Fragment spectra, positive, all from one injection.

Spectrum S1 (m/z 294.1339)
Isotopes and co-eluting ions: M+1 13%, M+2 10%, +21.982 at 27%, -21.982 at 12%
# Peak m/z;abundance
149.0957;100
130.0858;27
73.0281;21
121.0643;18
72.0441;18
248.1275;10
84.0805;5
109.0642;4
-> Ion C15H20NO5+, likely [M+H]+ of C15H19NO5; structure open. Confidence 0.97. It comes off at 797 s. CE 35.
Fragment ions: 72.0441 C3H6NO+; 73.0281 C3H5O2+; 84.0805 C5H10N+; 109.0642 C7H9O+; 121.0643 C8H9O+; 130.0858 C6H12NO2+; 149.0957 C10H13O+; 248.1275 C14H18NO3+ (CH2O2 lost)

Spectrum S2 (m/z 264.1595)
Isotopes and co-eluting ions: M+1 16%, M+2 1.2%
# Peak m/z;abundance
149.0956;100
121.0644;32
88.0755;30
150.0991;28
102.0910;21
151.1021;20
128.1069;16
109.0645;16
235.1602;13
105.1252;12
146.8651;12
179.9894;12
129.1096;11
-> Ion C15H22NO3+, likely [M+H]+ of C15H21NO3; structure open. Confidence 0.96. It comes off at 795 s. CE 35.
Possible structures for C15H21NO3 [M+H]+ (probability): 2-(4-methoxyphenyl)-2-methyl-1-morpholin-4-ylpropan-1-one, COc1ccc(C(C)(C)C(=O)N2CCOCC2)cc1: 0.06; 1-(4-methoxyphenyl)-2-methyl-2-morpholin-4-ylpropan-1-one, COc1ccc(C(=O)C(C)(C)N2CCOCC2)cc1: 0.04; 2-(2-methoxyphenyl)-2-methyl-1-morpholin-4-ylpropan-1-one, COc1ccccc1C(C)(C)C(=O)N1CCOCC1: 0.03; something else: 0.87
Fragment ions: 88.0755 C4H10NO+; 102.0910 C5H12NO+; 109.0645 C7H9O+; 121.0644 C8H9O+; 128.1069 C7H14NO+; 149.0956 C10H13O+

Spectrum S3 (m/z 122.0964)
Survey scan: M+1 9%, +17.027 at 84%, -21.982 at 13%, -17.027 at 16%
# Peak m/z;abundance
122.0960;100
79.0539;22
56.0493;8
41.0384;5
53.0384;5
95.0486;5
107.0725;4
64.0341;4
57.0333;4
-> Ion C8H12N+, likely [M+H]+ of C8H11N; structure open. Class: Pyridines and derivatives. Confidence 0.95. It comes off at 796 s. CE 35.
Possible structures for C8H11N [M+H]+ (probability): 2,4,6-Trimethylpyridine, Cc1cc(C)nc(C)c1: 0.41; 2,3,6-trimethylpyridine, Cc1ccc(C)c(C)n1: 0.11; something else: 0.48
Fragment ions: 41.0384 C3H5+ (C5H7N lost); 53.0384 C4H5+ (C4H7N lost); 56.0493 C3H6N+ (C5H6 lost); 79.0539 C6H7+ (C2H5N lost); 107.0725 C7H9N+•; 122.0960 C8H12N+ precursor

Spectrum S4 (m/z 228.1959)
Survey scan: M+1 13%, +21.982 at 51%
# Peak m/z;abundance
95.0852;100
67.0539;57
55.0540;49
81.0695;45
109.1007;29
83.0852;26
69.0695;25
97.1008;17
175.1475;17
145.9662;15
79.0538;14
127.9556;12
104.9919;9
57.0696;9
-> Ion formula C13H26NO2+; adduct and structure open. Confidence 1.00. It comes off at 796 s. CE 35.
Fragment ions: 55.0540 C4H7+; 57.0696 C4H9+; 67.0539 C5H7+; 69.0695 C5H9+; 79.0538 C6H7+; 81.0695 C6H9+; 83.0852 C6H11+; 95.0852 C7H11+; 97.1008 C7H13+; 109.1007 C8H13+; 175.1475 C13H19+ (2 H2O + NH3 lost)

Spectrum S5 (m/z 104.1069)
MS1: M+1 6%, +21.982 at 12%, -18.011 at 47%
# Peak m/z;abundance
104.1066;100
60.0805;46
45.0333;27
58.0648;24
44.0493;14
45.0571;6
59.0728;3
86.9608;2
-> [M]+, C5H14NO, C[N+](C)(C)CCO, Choline [level 2]. Compound class: Organic nitrogen compounds / Organonitrogen compounds. It comes off at 798 s. CE 35.
Fragment ions: 44.0493 C2H6N+ (C3H8O lost); 45.0333 C2H5O+ (C3H9N lost); 58.0648 C3H8N+ dimethyliminium; 60.0805 C3H10N+ protonated trimethylamine; 104.1066 C5H14NO+ precursor

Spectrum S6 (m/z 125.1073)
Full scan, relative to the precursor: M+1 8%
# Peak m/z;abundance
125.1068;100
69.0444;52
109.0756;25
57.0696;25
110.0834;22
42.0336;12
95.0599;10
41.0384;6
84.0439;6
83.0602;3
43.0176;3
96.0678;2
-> Ion formula C7H13N2+; adduct and structure open. Class: Azoles. Confidence 1.00. It comes off at 797 s. CE 35.
Fragment ions: 41.0384 C3H5+ (C4H8N2 lost); 42.0336 C2H4N+ (C5H9N lost); 57.0696 C4H9+ (C3H4N2 lost); 69.0444 C3H5N2+ (C4H8 lost); 83.0602 C4H7N2+ (C3H6 lost); 95.0599 C5H7N2+ (C2H6 lost); 109.0756 C6H9N2+ (CH4 lost); 125.1068 C7H13N2+ precursor

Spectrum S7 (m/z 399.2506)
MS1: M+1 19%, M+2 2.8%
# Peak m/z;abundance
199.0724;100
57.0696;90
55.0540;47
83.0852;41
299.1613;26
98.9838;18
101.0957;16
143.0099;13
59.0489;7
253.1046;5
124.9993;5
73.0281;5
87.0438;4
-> [M+H]+ of C18H39O7P: Tri(butoxyethyl)phosphate, CCCCOCCOP(=O)(OCCOCCCC)OCCOCCCC, or an isomer much like it. Class: Organic phosphoric acids and derivatives. Confidence 0.96. It comes off at 796 s. CE 35.
Possible structures for C18H39O7P [M+H]+ (probability): Tri(butoxyethyl)phosphate, CCCCOCCOP(=O)(OCCOCCCC)OCCOCCCC: 0.48; something else: 0.52
Fragment ions: 55.0540 C4H7+; 57.0696 C4H9+; 59.0489 C3H7O+; 73.0281 C3H5O2+; 83.0852 C6H11+; 87.0438 C4H7O2+; 98.9838 H4O4P+; 101.0957 C6H13O+; 124.9993 C2H6O4P+; 143.0099 C2H8O5P+; 199.0724 C6H16O5P+; 299.1613 C12H28O6P+

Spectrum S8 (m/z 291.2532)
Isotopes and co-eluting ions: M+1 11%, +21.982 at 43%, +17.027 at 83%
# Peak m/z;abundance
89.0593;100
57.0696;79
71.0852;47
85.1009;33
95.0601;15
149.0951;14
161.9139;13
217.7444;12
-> Ion C16H35O4+, likely [M+H]+ of C16H34O4; structure open. Class: Organooxygen compounds. Confidence 0.98. It comes off at 795 s. CE 35.
Possible structures for C16H34O4 [M+H]+ (probability): 2-[2-(2-decoxyethoxy)ethoxy]ethanol, CCCCCCCCCCOCCOCCOCCO: 0.58; something else: 0.42
Fragment ions: 57.0696 C4H9+; 71.0852 C5H11+; 85.1009 C6H13+

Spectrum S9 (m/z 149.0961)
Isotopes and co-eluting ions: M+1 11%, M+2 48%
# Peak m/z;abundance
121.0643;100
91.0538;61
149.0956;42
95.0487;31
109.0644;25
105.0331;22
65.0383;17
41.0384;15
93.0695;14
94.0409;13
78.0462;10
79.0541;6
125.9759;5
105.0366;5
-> Ion formula C10H13O+; adduct and structure open. Confidence 1.00. It comes off at 796 s. CE 35.
Fragment ions: 41.0384 C3H5+; 65.0383 C5H5+ (C5H8O lost); 78.0462 C6H6+•; 79.0541 C6H7+ (C4H6O lost); 91.0538 C7H7+ (C3H6O lost); 93.0695 C7H9+ (C3H4O lost); 94.0409 C6H6O+•; 95.0487 C6H7O+ (C4H6 lost); 105.0331 C7H5O+ (C3H8 lost); 109.0644 C7H9O+ (C3H4 lost); 121.0643 C8H9O+ (C2H4 lost); 149.0956 C10H13O+ precursor

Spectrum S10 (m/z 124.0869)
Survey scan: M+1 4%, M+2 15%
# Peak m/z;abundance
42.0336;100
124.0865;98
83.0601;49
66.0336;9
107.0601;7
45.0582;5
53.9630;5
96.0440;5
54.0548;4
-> Ion formula C6H10N3+; adduct and structure open. Confidence 0.98. It comes off at 798 s. CE 35.
Fragment ions: 42.0336 C2H4N+ (C4H6N2 lost); 66.0336 C4H4N+ (C2H6N2 lost); 83.0601 C4H7N2+ (C2H3N lost); 107.0601 C6H7N2+ (NH3 lost); 124.0865 C6H10N3+ precursor

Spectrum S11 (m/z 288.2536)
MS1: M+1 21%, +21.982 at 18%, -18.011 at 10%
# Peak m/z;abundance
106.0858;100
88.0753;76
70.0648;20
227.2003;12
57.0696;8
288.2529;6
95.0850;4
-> C16H33NO3, seen as [M+H]+. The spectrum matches Lauryl diethanolamide, CCCCCCCCCCCC(=O)N(CCO)CCO (MSI level 2). Chain, branch and double-bond positions are not determined. Belongs to Fatty Acyls. It comes off at 796 s. CE 35.
Fragment ions: 57.0696 C4H9+; 70.0648 C4H8N+; 88.0753 C4H10NO+; 95.0850 C7H11+; 106.0858 C4H12NO2+; 227.2003 C14H27O2+ (C2H7NO lost); 288.2529 C16H34NO3+ precursor

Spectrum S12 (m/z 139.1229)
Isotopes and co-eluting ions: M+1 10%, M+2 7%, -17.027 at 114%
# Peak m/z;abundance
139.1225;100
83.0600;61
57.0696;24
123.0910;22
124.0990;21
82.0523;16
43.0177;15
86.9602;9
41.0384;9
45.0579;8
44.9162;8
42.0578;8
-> Ion formula C8H15N2+; adduct and structure open. Confidence 0.99. It comes off at 797 s. CE 35.
Fragment ions: 41.0384 C3H5+ (C5H10N2 lost); 57.0696 C4H9+ (C4H6N2 lost); 83.0600 C4H7N2+ (C4H8 lost); 123.0910 C7H11N2+ (CH4 lost); 139.1225 C8H15N2+ precursor

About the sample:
Sample origin: Homo sapiens
Mass spectrometer: Thermo Orbitrap Fusion Lumos Tribrid
Clinical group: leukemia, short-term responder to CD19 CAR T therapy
Treatment: CD19 CAR T cell therapy
Material: bone marrow serum
Time: day 28 after CAR T infusion
Method: HILIC positive
Sample: sample source: Bone marrow serum
Title: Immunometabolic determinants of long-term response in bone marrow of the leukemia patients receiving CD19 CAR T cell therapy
